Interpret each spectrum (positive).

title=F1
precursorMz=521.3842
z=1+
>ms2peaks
521.3844=100 C31H53O6+ (precursor), 83.0862=56 C6H11+, 55.0551=56 C4H7+
69.0707=52 C5H9+, 193.1226=44 C12H17O2+, 211.1329=39 C12H19O3+
91.0548=37 C7H7+, 81.0342=35 C5H5O+, 79.0550=35 C6H7+
67.0551=34 C5H7+, 81.0706=33 C6H9+, 97.1018=32 C7H13+
105.0704=25 C8H9+, 95.0497=21 C6H7O+
-> Composition C31H53O6+; not identified further. Energy setting: 27.5.

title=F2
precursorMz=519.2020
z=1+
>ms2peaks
137.0599=100 C8H9O2+, 147.0442=18 C9H7O2+, 347.1280=16 C22H19O4+
335.1289=15 C21H19O4+, 365.1391=12 C22H21O5+, 501.1917=11 C30H29O7+ (loss of H2O)
161.0599=11 C10H9O2+, 105.0703=10 C8H9+, 91.0548=10 C7H7+
122.0366=9, 119.0856=9 C9H11+, 119.0494=8 C8H7O+
277.0862=8 C18H13O3+, 187.0753=8 C12H11O2+
-> Composition C30H31O8+; not identified further. Energy setting: 27.5.

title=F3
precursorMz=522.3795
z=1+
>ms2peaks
147.1170=100 C11H15+, 119.0859=96 C9H11+, 133.1013=79 C10H13+
107.0859=69 C8H11+, 105.0704=60 C8H9+, 173.1326=55 C13H17+
145.1012=55 C11H13+, 135.1168=53 C10H15+, 93.0705=51 C7H9+
121.1016=48 C9H13+, 95.0862=40 C7H11+, 81.0707=39 C6H9+
109.1012=38 C8H13+, 159.1167=35 C12H15+
-> Composition C30H52NO6+; not identified further. Energy setting: 27.5.

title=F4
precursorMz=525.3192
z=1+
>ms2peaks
481.3294=100 C29H46NaO4+ (loss of CO2), 525.3184=65 C30H46NaO6+ (precursor), 482.3319=3
93.0703=2, 79.0551=2, 522.3547=2
81.0706=1, 95.0861=1, 131.0856=1
507.3426=1, 155.0863=1, 51.0210=1
-> Composition C30H46NaO6+; not identified further. Energy setting: 27.5.

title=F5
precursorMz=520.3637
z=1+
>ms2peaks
187.1483=100 C14H19+, 205.1590=44 C14H21O+, 119.0859=43 C9H11+
145.1015=42 C11H13+, 233.1534=39 C15H21O2+, 457.3317=38 C29H45O4+ (loss of CH5NO2)
439.3217=31 C29H43O3+ (loss of CH7NO3), 251.1639=31 C15H23O3+, 133.1014=30 C10H13+
189.1635=25 C14H21+, 223.1693=25 C14H23O2+, 173.1330=24 C13H17+
107.0859=22 C8H11+, 503.3398=19
-> Composition C30H50NO6+; not identified further. Energy setting: 27.5.

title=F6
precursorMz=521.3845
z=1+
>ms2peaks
521.3846=100 C31H53O6+ (precursor), 83.0863=52 C6H11+, 55.0552=48 C4H7+
193.1226=43 C12H17O2+, 211.1331=43 C12H19O3+, 69.0708=42 C5H9+
81.0343=42 C5H5O+, 81.0707=31 C6H9+, 97.1018=29 C7H13+
91.0549=28 C7H7+, 67.0551=27 C5H7+, 79.0550=23 C6H7+
85.0292=22 C4H5O2+, 105.0704=18 C8H9+
-> Composition C31H53O6+; not identified further. Energy setting: 27.5.

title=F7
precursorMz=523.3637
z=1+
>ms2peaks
405.2651=100, 441.3368=67, 119.0858=56 C9H11+
107.0860=55 C8H11+, 121.1015=52 C9H13+, 487.3441=51
133.1014=48 C10H13+, 187.1484=42 C14H19+, 175.1487=40 C13H19+
95.0863=39 C7H11+, 105.0704=39 C8H9+, 109.1016=38 C8H13+
145.1014=36 C11H13+, 203.1437=35 C14H19O+
-> Level 3: related to the [M+H]+ ion of Gymnemagenin, CC1(C)CC2C3=CCC4C5(C)CCC(O)C(C)(CO)C5CCC4(C)C3(C)CC(O)C2(CO)C(O)C1O, with +O (+15.9949 Da). Ion C30H51O7+, neutral C30H50O7. The link is tentative. Energy setting: 27.5.

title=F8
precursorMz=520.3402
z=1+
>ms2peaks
184.0735=100 C5H15NO4P+, 86.0971=30 C5H12N+, 125.0001=22 C2H6O4P+
60.0817=6 C3H10N+, 98.9847=3, 71.0738=3
104.1075=3, 520.3386=1 C26H51NO7P+ (precursor)
-> LPC 18:2, C26H50NO7P, [M+H]+; lysophosphatidylcholine by its class-specific fragments. The chain is known only by its carbons and double bonds. Energy setting: 27.5.

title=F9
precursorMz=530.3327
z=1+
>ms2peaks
211.1329=100 C12H19O3+, 81.0342=88 C5H5O+, 285.1696=87 C15H25O5+
193.1224=74 C12H17O2+, 91.0548=48 C7H7+, 81.0706=39 C6H9+
79.0550=37 C6H7+, 67.0551=35 C5H7+, 105.0704=34 C8H9+
85.0291=33 C4H5O2+, 267.1595=32 C15H23O4+, 83.0862=29 C6H11+
95.0497=29 C6H7O+, 495.2959=29 C27H43O8+ (loss of H2O + NH3)
-> Ion C27H48NO9+, likely [M+NH4]+ of C27H44O9; structure open. Energy setting: 27.5.

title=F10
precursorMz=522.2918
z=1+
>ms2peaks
145.0861=100 C7H13O3+, 107.0860=52 C8H11+, 93.0705=48 C7H9+
71.0500=28 C4H7O+, 135.1170=22 C10H15+, 127.0756=16 C7H11O2+
91.0549=15 C7H7+, 191.0916=10 C8H15O5+, 131.0705=10 C6H11O3+
105.0705=7 C8H9+, 113.0604=7 C6H9O2+, 79.0552=7 C6H7+
137.0598=7 C8H9O2+, 81.0704=6 C6H9+
-> Ion C24H44NO11+, likely [M+NH4]+ of C24H40O11; structure open. Energy setting: 27.5.

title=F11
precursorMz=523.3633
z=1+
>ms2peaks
505.3524=100 C30H49O6+ (loss of H2O), 405.2639=80 C24H37O5+, 205.1590=43 C14H21O+
459.3476=40 C29H47O4+ (loss of CH2O2 + H2O), 187.1483=39 C14H19+, 223.1695=35 C14H23O2+
441.3362=33 C29H45O3+ (loss of CH6O4), 175.1483=32 C13H19+, 107.0859=30 C8H11+
119.0859=29 C9H11+, 133.1014=29 C10H13+, 145.1015=27 C11H13+
487.3425=27 C30H47O5+ (loss of 2 H2O), 105.0704=23 C8H9+
-> Ion C30H51O7+, likely [M+H]+ of C30H50O7; structure open. Energy setting: 27.5.

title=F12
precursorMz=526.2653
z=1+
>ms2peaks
177.0548=100 C10H9O3+, 145.0286=44 C9H5O2+, 107.0860=23 C8H11+
93.0705=18 C7H9+, 117.0339=18 C8H5O+, 135.1169=13 C10H15+
91.0548=7 C7H7+, 89.0393=6 C7H5+, 149.0598=5 C9H9O2+
79.0549=4, 105.0705=3, 95.0497=2
95.0862=2, 81.0704=2
-> Ion C26H40NO10+, likely [M+NH4]+ of C26H36O10; structure open. Energy setting: 27.5.

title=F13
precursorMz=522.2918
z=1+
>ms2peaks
145.0861=100 C7H13O3+, 107.0860=52 C8H11+, 93.0705=48 C7H9+
71.0500=28 C4H7O+, 135.1170=22 C10H15+, 127.0756=16 C7H11O2+
91.0549=15 C7H7+, 191.0916=10 C8H15O5+, 131.0705=10 C6H11O3+
105.0705=7 C8H9+, 113.0604=7 C6H9O2+, 79.0552=7 C6H7+
137.0598=7 C8H9O2+, 81.0704=6 C6H9+
-> Ion C24H44NO11+, likely [M+NH4]+ of C24H40O11; structure open. Energy setting: 27.5.

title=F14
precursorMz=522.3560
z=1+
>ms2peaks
104.1075=100 C5H14NO+, 184.0735=98 C5H15NO4P+, 86.0971=49 C5H12N+
125.0001=27 C2H6O4P+, 522.3561=25 C26H53NO7P+ (precursor), 60.0817=18 C3H10N+
504.3440=8 C26H51NO6P+ (loss of H2O), 71.0738=7, 98.9848=4 H4O4P+
69.0708=3, 55.0550=2, 95.0861=2
83.0862=1, 58.0661=1
-> LPC 18:1, C26H52NO7P, [M+H]+; lysophosphatidylcholine by its class-specific fragments. Energy setting: 27.5.

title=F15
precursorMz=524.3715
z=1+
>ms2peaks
104.1075=100 C5H14NO+, 184.0735=98 C5H15NO4P+, 86.0971=50 C5H12N+
524.3714=31 C26H55NO7P+ (precursor), 125.0001=29 C2H6O4P+, 60.0817=17 C3H10N+
506.3612=9 C26H53NO6P+ (loss of H2O), 71.0738=6, 98.9847=4 H4O4P+
57.0708=3, 56.0504=1, 71.0862=1
258.1089=1, 341.3050=1
-> [M+H]+ of LPC 18:0, C26H54NO7P (rule-based lipid annotation). Energy setting: 27.5.

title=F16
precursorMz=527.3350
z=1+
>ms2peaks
527.3357=100 C30H48NaO6+ (precursor), 465.3344=38 C29H46NaO3+ (loss of CH2O3), 67.0550=2 C5H7+
93.0705=1, 107.0859=1, 109.1019=1
79.0548=1, 81.0342=1, 119.0857=1
121.1010=1, 55.0551=1, 81.0705=1
91.0546=1, 506.3618=1
-> Ion C30H48NaO6+, likely [M+Na]+ of C30H48O6; structure open. Energy setting: 27.5.
Structure candidates for C30H48O6 [M+Na]+, most likely first: Arjungenin, CC1(C)CCC2(C(=O)O)CCC3(C)C(=CCC4C5(C)CC(O)C(O)C(C)(CO)C5CCC43C)C2C1O, p=0.19 | CC1(C)CCC2(C(=O)O)C(O)CC3(C)C(=CCC4C5(C)CCC(O)C(C)(CO)C5C(O)CC43C)C2C1, p=0.13 | CC1(C)CCC2(C(=O)O)C(O)CC3(C)C(=CCC4C5(C)CC(O)C(O)C(C)(CO)C5CCC43C)C2C1, p=0.09 | other, p=0.59

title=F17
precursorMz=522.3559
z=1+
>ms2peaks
184.0735=100 C5H15NO4P+, 86.0971=32 C5H12N+, 125.0001=22 C2H6O4P+
60.0817=6 C3H10N+, 98.9847=3, 71.0738=3
104.1075=3, 522.3547=2 C26H53NO7P+ (precursor), 504.3453=1
-> lysophosphatidylcholine; LPC 18:1; C26H52NO7P; [M+H]+. The chain is known only by its carbons and double bonds. Energy setting: 27.5.

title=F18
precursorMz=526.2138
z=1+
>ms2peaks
167.0705=100 C9H11O3+, 85.0291=14 C4H5O2+, 123.0445=5 C7H7O2+
97.0288=5 C5H5O2+, 145.0500=4 C6H9O4+, 127.0391=3
69.0342=3, 81.0342=1, 61.0293=1
78.0471=1, 109.0289=1, 163.0603=1
168.0738=1, 152.0469=1
-> Ion C21H36NO14+, likely [M+NH4]+ of C21H32O14; structure open. Energy setting: 27.5.

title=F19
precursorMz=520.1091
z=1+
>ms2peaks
206.0450=100 C10H8NO4+, 178.0500=61 C9H8NO3+, 153.0184=60 C7H5O4+
132.0446=8 C8H6NO+, 297.0609=6 C13H13O8+, 137.0599=5 C8H9O2+
81.0343=4, 143.0336=3, 79.0185=3
171.0288=3, 138.0634=2, 97.0290=2
109.0291=2, 127.0393=2
-> Composition C23H22NO13+; not identified further. Energy setting: 27.5.

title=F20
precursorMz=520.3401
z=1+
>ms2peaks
104.1075=100 C5H14NO+, 184.0735=98 C5H15NO4P+, 86.0971=52 C5H12N+
125.0001=28 C2H6O4P+, 520.3401=25 C26H51NO7P+ (precursor), 60.0817=18 C3H10N+
502.3298=8 C26H49NO6P+ (loss of H2O), 71.0738=7, 98.9848=4
67.0550=3, 81.0706=3, 58.0659=2
56.0504=2, 95.0863=2
-> Lipid: LPC 18:2 (C26H50NO7P, [M+H]+). Double-bond position and branching are not determined. Energy setting: 27.5.

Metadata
Species named by the depositors: Rosa multiflora
Instrument: Q Exactive
Title: Reference metabolome of Rosa multiflora, several tissues, redundant spectra removed
